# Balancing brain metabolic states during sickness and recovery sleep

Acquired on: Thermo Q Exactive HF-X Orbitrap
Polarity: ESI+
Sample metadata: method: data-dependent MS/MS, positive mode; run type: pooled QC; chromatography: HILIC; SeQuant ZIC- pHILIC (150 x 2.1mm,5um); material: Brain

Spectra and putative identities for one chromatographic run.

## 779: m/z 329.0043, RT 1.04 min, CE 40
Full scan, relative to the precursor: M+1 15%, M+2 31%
strong (>30%): 98.9840 [C2H4KO2+]
medium (5-30%): 174.9915
weak (<5%): 57.0216 176.9266 176.9894 208.1096
-> C10H14KN2O4S2+; most likely C10H14N2O4S2 as [M+K]+. No structure assigned. Likely class: Benzene and substituted derivatives. (p = 0.99)

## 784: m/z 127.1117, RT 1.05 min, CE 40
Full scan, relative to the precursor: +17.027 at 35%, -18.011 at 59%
strong (>30%): 81.0696 [C6H9+ (loss of C2H6O)] 109.0646 109.1009 [C8H13+ (loss of H2O)]
medium (5-30%): 55.0543 [C4H7+ (loss of C4H8O)] 69.0696 [C5H9+ (loss of C3H6O)]
-> Ion formula C8H15O+; adduct and structure open. Possibly formed in the source. (p = 1.00)

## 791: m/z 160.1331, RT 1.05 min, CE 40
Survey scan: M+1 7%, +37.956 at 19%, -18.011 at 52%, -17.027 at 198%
strong (>30%): 72.0806 [C4H10N+ (loss of C4H8O2)] 87.0678 116.1065 [C6H14NO+ (loss of C2H4O)] 142.1225 [C8H16NO+ (loss of H2O)] 160.1328 [C8H18NO2+ (precursor)]
medium (5-30%): 83.0106 86.0597 [C4H8NO+ (loss of C4H10O)] 97.1003 [C7H13+ (loss of CH5NO2)] 98.0962 [C6H12N+ (loss of C2H6O2)] 142.0854 145.1013
-> Ion formula C8H18NO2+; adduct and structure open. (p = 1.00)

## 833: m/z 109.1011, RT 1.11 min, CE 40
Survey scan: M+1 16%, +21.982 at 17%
strong (>30%): 67.0542 [C5H7+ (loss of C3H6)] 81.0699 [C6H9+ (loss of C2H4)] 109.1010 [C8H13+ (precursor)]
medium (5-30%): 79.0537 [C6H7+ (loss of C2H6)]
-> Ion formula C8H13+; adduct and structure open. (p = 1.00)

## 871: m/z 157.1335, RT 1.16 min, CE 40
strong (>30%): 113.1071 [C6H13N2+ (loss of C2H4O)] 115.9542 133.9645
medium (5-30%): 69.0699 [C5H9+ (loss of C3H8N2O)] 70.0650 [C4H8N+ (loss of C4H9NO)] 72.0808 [C4H10N+ (loss of C4H7NO)] 74.9275 74.9375 88.0755 [C4H10NO+ (loss of C4H7N)] 96.0805 [C6H10N+ (loss of C2H7NO)] 111.1170 114.0912 [C6H12NO+ (loss of C2H5N)] 115.9641 157.1337 [C8H17N2O+ (precursor)]
-> Ion formula C8H17N2O+; adduct and structure open. (p = 0.95)

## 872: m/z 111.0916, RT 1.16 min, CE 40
strong (>30%): 111.0915 [C6H11N2+ (precursor)]
medium (5-30%): 69.0698 [C5H9+ (loss of CH2N2)] 70.0651 [C4H8N+ (loss of C2H3N)]
weak (<5%): 55.0179 55.0544 [C4H7+ (loss of C2H4N2)] 83.0491 83.0601 [C4H7N2+ (loss of C2H4)] 88.0041 93.0700 94.0651 [C6H8N+ (loss of NH3)]
-> Ion formula C6H11N2+; adduct and structure open. (p = 1.00)

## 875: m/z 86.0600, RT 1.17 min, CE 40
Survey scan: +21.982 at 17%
strong (>30%): 86.0599 [C4H8NO+ (precursor)]
weak (<5%): 58.0653 [C3H8N+ (loss of CO)] 68.0497 [C4H6N+ (loss of H2O)] 69.0333 [C4H5O+ (loss of NH3)]
-> Ion formula C4H8NO+; adduct and structure open. Possibly formed in the source. (p = 1.00)

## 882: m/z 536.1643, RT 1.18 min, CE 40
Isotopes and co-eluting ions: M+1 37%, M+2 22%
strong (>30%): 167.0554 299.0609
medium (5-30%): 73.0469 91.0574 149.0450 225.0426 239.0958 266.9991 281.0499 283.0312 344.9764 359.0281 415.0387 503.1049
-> Unknown.

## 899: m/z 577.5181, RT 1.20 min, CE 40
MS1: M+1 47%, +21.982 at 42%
strong (>30%): 577.5182 [C37H69O4+ (precursor)]
medium (5-30%): 55.0544 [C4H7+] 57.0700 [C4H9+] 67.0542 [C5H7+] 69.0698 [C5H9+] 71.0855 [C5H11+] 81.0699 [C6H9+] 83.0854 [C6H11+] 85.1011 [C6H13+] 95.0854 [C7H11+] 97.1011 [C7H13+] 109.1009 [C8H13+]
weak (<5%): 239.2367 [C16H31O+] 265.2524 [C18H33O+]
-> Ion formula C37H69O4+; adduct and structure open. Likely class: Glycerolipids. (p = 1.00)

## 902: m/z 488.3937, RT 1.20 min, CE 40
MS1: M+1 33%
strong (>30%): 57.0700 [C4H9+] 327.2524 [C19H35O4+]
medium (5-30%): 52.9497 56.0673 92.9869 127.1117 [C8H15O+] 210.0663 297.2021
-> Best ion formula, uncertain: C27H54NO6+.

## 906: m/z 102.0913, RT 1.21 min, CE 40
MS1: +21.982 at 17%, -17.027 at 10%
strong (>30%): 102.0912 [C5H12NO+ (precursor)]
medium (5-30%): 60.0808 [C3H10N+ (loss of C2H2O)] 74.0598 [C3H8NO+ (loss of C2H4)] 74.0964 [C4H12N+ (loss of CO)]
weak (<5%): 56.0495 [C3H6N+ (loss of C2H6O)] 57.9065 58.0654 [C3H8N+ (loss of C2H4O)] 78.0365
-> Ion formula C5H12NO+; adduct and structure open. (p = 1.00)

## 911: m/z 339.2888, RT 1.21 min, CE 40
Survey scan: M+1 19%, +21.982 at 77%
strong (>30%): 339.2891 [C21H39O3+ (precursor)]
medium (5-30%): 55.0544 [C4H7+] 57.0336 [C3H5O+] 57.0699 [C4H9+] 67.0541 [C5H7+] 69.0698 [C5H9+] 81.0697 [C6H9+] 83.0853 [C6H11+] 93.0697 [C7H9+] 95.0852 [C7H11+] 97.1011 [C7H13+] 109.1010 [C8H13+] 121.1011 [C9H13+] 135.1163 [C10H15+]
-> Ion formula C21H39O3+; adduct and structure open. (p = 1.00)

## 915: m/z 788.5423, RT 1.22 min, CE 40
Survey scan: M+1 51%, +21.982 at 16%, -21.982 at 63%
strong (>30%): 603.5342 [C39H71O4+]
medium (5-30%): 55.0545 [C4H7+] 57.0701 [C4H9+] 67.0539 [C5H7+] 69.0699 [C5H9+] 79.0541 [C6H7+] 81.0698 [C6H9+] 83.0853 [C6H11+] 93.0698 [C7H9+] 95.0855 [C7H11+] 109.1012 [C8H13+] 121.1012 [C9H13+] 599.5019 [C39H67O4+]
weak (<5%): 97.1012 [C7H13+]
-> phosphatidylserine; PS 36:2; C42H78NO10P; [M+H]+.

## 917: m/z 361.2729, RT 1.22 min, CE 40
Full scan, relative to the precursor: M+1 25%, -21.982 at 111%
strong (>30%): 67.0542 [C5H7+] 79.0541 [C6H7+] 81.0699 [C6H9+] 91.0541 [C7H7+] 93.0697 [C7H9+] 95.0854 [C7H11+] 105.0697 [C8H9+] 119.0850 [C9H11+] 361.2732 [C23H37O3+ (precursor)]
medium (5-30%): 55.0545 [C4H7+] 69.0700 [C5H9+] 131.0856 [C10H11+] 133.1009 [C10H13+] 203.1801 [C15H23+]
-> Ion formula C23H37O3+; adduct and structure open. (p = 1.00)

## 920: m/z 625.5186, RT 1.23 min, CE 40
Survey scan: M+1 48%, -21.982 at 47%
strong (>30%): 67.0542 [C5H7+] 81.0698 [C6H9+] 91.0541 [C7H7+] 95.0854 [C7H11+] 339.2890 [C21H39O3+] 625.5179 [C41H69O4+ (precursor)]
medium (5-30%): 55.0544 [C4H7+] 69.0699 [C5H9+] 79.0543 [C6H7+] 83.0853 [C6H11+] 93.0697 [C7H9+] 105.0698 [C8H9+] 119.0857 [C9H11+] 121.1012 [C9H13+]
-> Ion formula C41H69O4+; adduct and structure open. (p = 0.99)

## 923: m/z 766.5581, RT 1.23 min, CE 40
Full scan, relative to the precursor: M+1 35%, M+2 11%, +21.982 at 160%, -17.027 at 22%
strong (>30%): 577.5165 [C37H69O4+]
medium (5-30%): 55.0544 [C4H7+] 57.0701 [C4H9+] 67.0542 [C5H7+] 69.0698 [C5H9+] 81.0697 [C6H9+] 85.1009 [C6H13+] 95.0855 [C7H11+] 97.1011 [C7H13+] 109.1010 [C8H13+] 228.0010 228.0283 304.2998 [C21H38N+] 549.4844
-> Ion formula C40H81NO10P+; adduct and structure open. (p = 0.97)

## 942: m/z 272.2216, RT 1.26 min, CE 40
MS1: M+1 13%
strong (>30%): 90.0548 [C3H8NO2+]
medium (5-30%): 57.0700 [C4H9+] 95.0853 [C7H11+] 148.0869 272.2209 [C15H30NO3+ (precursor)]
weak (<5%): 71.0855 [C5H11+] 230.1395
-> Ion formula C15H30NO3+; adduct and structure open. Likely class: Carboxylic acids and derivatives. (p = 1.00)

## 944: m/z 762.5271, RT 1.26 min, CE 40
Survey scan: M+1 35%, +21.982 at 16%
strong (>30%): 577.5181 [C37H69O4+]
medium (5-30%): 55.0544 [C4H7+] 57.0699 [C4H9+] 67.0542 [C5H7+] 69.0696 [C5H9+] 71.0854 [C5H11+] 81.0698 [C6H9+] 83.0854 [C6H11+] 95.0854 [C7H11+] 97.1009 [C7H13+] 109.1010 [C8H13+] 304.3066
weak (<5%): 85.1010 [C6H13+] 123.1165
-> Level 3: PS 34:1 | C40H76NO10P | [M+H]+.

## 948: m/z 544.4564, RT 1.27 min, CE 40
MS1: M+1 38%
strong (>30%): 57.0700 [C4H9+] 124.0753 355.2840 [C21H39O4+] 383.3163 [C23H43O4+]
medium (5-30%): 70.0650 71.0854 [C5H11+] 81.0695 [C6H9+] 82.0649 95.0854 [C7H11+] 110.0601 127.1113 [C8H15O+] 155.1420 [C10H19O+] 232.1210 278.0775
-> Ion formula C31H62NO6+; adduct and structure open. (p = 1.00)

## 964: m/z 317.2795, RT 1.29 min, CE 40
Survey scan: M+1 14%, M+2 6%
strong (>30%): 90.0548 [C3H8NO2+] 272.2207 [C15H30NO3+ (loss of C2H7N)]
medium (5-30%): 56.0701 57.0700 [C4H9+] 71.0856 [C5H11+] 95.0853 [C7H11+] 123.1167 [C9H15+] 137.0599 [C8H9O2+] 146.1351 149.9975 317.2811 [C17H37N2O3+ (precursor)]
-> C17H37N2O3+; most likely C17H33NO3 as [M+NH4]+. No structure assigned. Likely class: Carboxylic acids and derivatives. (p = 0.87)

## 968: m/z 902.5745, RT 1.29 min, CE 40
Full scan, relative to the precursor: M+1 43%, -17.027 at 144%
strong (>30%): 603.5340 [C39H71O4+] 625.5187 [C41H69O4+]
medium (5-30%): 67.0541 [C5H7+] 69.0699 [C5H9+] 79.0541 [C6H7+] 81.0698 [C6H9+] 83.0853 [C6H11+] 91.0543 [C7H7+] 93.0698 [C7H9+] 95.0855 [C7H11+] 109.1008 [C8H13+] 121.1012 [C9H13+] 135.1167 [C10H15+] 339.2892 [C21H39O3+]
-> Level 3: PI 38:5 | C47H81O13P | [M+NH4]+. Sum composition; the individual chains are not resolved.

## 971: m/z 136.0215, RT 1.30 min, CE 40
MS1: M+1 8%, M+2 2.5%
strong (>30%): 136.0215 [C7H6NS+ (precursor)]
weak (<5%): 91.0542 94.0652 109.0104 [C6H5S+ (loss of HCN)] 131.1584
-> Ion formula C7H6NS+; adduct and structure open. (p = 1.00)

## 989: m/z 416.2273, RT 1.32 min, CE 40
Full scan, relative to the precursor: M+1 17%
strong (>30%): 145.0494 [C6H9O4+] 202.1071 [C9H16NO4+] 216.1224 [C10H18NO4+] 416.2267 [C20H34NO8+ (precursor)]
medium (5-30%): 73.0466 81.0697 [C6H9+] 84.0806 [C5H10N+] 99.0436 [C5H7O2+] 102.0913 [C5H12NO+] 115.0390 [C5H7O3+] 123.1165 [C9H15+] 159.0646 [C7H11O4+] 304.2972
weak (<5%): 95.0853 [C7H11+]
-> C20H34NO8+; most likely C20H33NO8 as [M+H]+. No structure assigned. (p = 0.92)

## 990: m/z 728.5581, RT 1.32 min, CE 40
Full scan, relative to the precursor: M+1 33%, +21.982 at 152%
strong (>30%): 339.2889 [C21H39O3+] 390.2766 [C20H41NO4P+]
medium (5-30%): 55.0544 [C4H7+] 57.0699 [C4H9+] 67.0542 [C5H7+] 69.0699 [C5H9+] 79.0542 [C6H7+] 81.0697 [C6H9+] 83.0853 [C6H11+] 93.0697 [C7H9+] 95.0856 [C7H11+] 109.1012 [C8H13+] 121.1010 [C9H13+] 587.5381 [C39H71O3+]
-> C41H79NO7P+; most likely C41H78NO7P as [M+H]+. No structure assigned. (p = 0.99)

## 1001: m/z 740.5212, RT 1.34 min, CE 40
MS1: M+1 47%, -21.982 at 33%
strong (>30%): 599.5023 [C39H67O4+]
medium (5-30%): 57.0700 [C4H9+] 67.0542 [C5H7+] 71.0855 [C5H11+] 79.0542 [C6H7+] 81.0697 [C6H9+] 85.1011 [C6H13+] 91.0540 [C7H7+] 93.0698 [C7H9+] 95.0854 [C7H11+] 105.0697 [C8H9+] 119.0854 [C9H11+] 259.1692 [C17H23O2+] 313.2729 [C19H37O3+]
-> Lipid: PE 36:4 (C41H74NO8P, [M+H]+). Only the total of carbons and double bonds is known.

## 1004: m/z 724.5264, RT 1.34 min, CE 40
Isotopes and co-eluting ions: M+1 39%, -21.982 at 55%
strong (>30%): 361.2731 [C23H37O3+] 364.2602 [C18H39NO4P+]
medium (5-30%): 55.0544 [C4H7+] 67.0543 [C5H7+] 79.0541 [C6H7+] 81.0698 [C6H9+] 91.0541 [C7H7+] 93.0699 [C7H9+] 95.0855 [C7H11+] 105.0699 [C8H9+] 119.0854 [C9H11+] 133.1011 [C10H13+] 203.1792 [C15H23+] 266.2839 [C18H36N+]
-> Ion formula C41H75NO7P+; adduct and structure open. (p = 1.00)

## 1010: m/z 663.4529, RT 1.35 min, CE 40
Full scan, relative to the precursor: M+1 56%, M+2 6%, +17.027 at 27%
strong (>30%): 327.0776 [C18H16O4P+] 383.1402 [C22H24O4P+] 439.2026 [C26H32O4P+] 495.2654 [C30H40O4P+] 551.3279 [C34H48O4P+] 607.3902 [C38H56O4P+ (loss of C4H8)] 663.4525 [C42H64O4P+ (precursor)]
medium (5-30%): 57.0700 [C4H9+] 251.0466 [C12H12O4P+]
weak (<5%): 91.0543 [C7H7+] 147.1169 [C11H15+] 226.9346 233.0367
-> Best formula C42H63O4P as [M+H]+; not identified further.

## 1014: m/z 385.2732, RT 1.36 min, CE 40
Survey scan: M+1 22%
strong (>30%): 67.0543 [C5H7+] 79.0542 [C6H7+] 91.0542 [C7H7+] 93.0699 [C7H9+] 385.2732 [C25H37O3+ (precursor)]
medium (5-30%): 57.0337 [C3H5O+] 81.0698 [C6H9+] 95.0854 [C7H11+] 105.0698 [C8H9+] 107.0855 [C8H11+] 117.0697 [C9H9+] 119.0854 [C9H11+] 131.0854 [C10H11+] 133.1013 [C10H13+]
-> Ion formula C25H37O3+; adduct and structure open. Possibly formed in the source. (p = 0.99)

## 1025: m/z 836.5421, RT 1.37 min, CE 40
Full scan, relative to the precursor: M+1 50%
strong (>30%): 184.0731 651.5334
medium (5-30%): 67.0542 [C5H7+] 71.0855 [C5H11+] 79.0541 [C6H7+] 81.0697 [C6H9+] 86.0963 91.0541 [C7H7+] 93.0697 [C7H9+] 95.0854 [C7H11+] 105.0698 [C8H9+] 117.0697 [C9H9+] 124.9997 695.5025
-> [M+H]+ of PS 40:6, C46H78NO10P (rule-based lipid annotation).

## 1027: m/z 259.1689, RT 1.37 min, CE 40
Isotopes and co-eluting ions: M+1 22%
strong (>30%): 203.1064 [C13H15O2+ (loss of C4H8)] 259.1690 [C17H23O2+ (precursor)]
medium (5-30%): 57.0700 [C4H9+] 188.0830 [C12H12O2+•]
weak (<5%): 145.1009 161.0960 [C11H13O+ (loss of C6H10O)] 175.1116 [C12H15O+ (loss of C5H8O)] 187.0750
-> Ion formula C17H23O2+; adduct and structure open. (p = 0.99)

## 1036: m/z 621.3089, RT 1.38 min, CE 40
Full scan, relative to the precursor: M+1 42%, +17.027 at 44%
strong (>30%): 57.0700 [C4H9+] 223.0517 [C11H12O3P+] 279.1142 [C15H20O3P+] 509.1847 [C25H35O7P2+] 565.2488 621.3102 [C33H51O7P2+ (precursor)]
medium (5-30%): 83.0490 [C5H7O+] 147.1167 [C11H15+] 159.0804 [C11H11O+] 215.1430 [C15H19O+] 241.0614 [C11H14O4P+] 271.2049 [C19H27O+] 335.1767 [C19H28O3P+] 453.1215 [C21H27O7P2+]
-> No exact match. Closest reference: Bis (2,4-di-tert-butylphenyl) pentaerythritol diphosphite, CC(C)(C)c1ccc(OP2OCC3(CO2)COP(Oc2ccc(C(C)(C)C)cc2C(C)(C)C)OC3)c(C(C)(C)C)c1 ([M+H]+ 605.3155), shifted by +15.9949 (+O). So [M+H]+ of C33H50O7P2. The formula is firmer than the structure.

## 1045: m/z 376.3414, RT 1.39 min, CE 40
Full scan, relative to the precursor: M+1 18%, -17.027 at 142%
strong (>30%): 57.0701 267.2677 [C18H35O+] 341.3046 [C21H41O3+ (loss of H2O + NH3)]
medium (5-30%): 67.0543 69.0699 71.0854 [C5H11+] 81.0698 [C6H9+] 83.0853 [C6H11+] 85.1012 [C6H13+] 95.0854 [C7H11+] 97.1012 [C7H13+] 109.1012 [C8H13+] 285.2768
weak (<5%): 359.3151
-> Level 3: C21H42O4 | [M+NH4]+ | MG 18:0 or isomer. Branching and the place of the chain on the backbone are not determined.

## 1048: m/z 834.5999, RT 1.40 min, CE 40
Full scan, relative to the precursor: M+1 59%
strong (>30%): 184.0731 [C5H15NO4P+]
medium (5-30%): 86.0963 [C5H12N+] 124.9997 [C2H6O4P+] 834.5983 [C48H85NO8P+ (precursor)]
weak (<5%): 60.0809
-> [M+H]+ of PC 40:6, C48H84NO8P (rule-based lipid annotation). Only the total of carbons and double bonds is known.
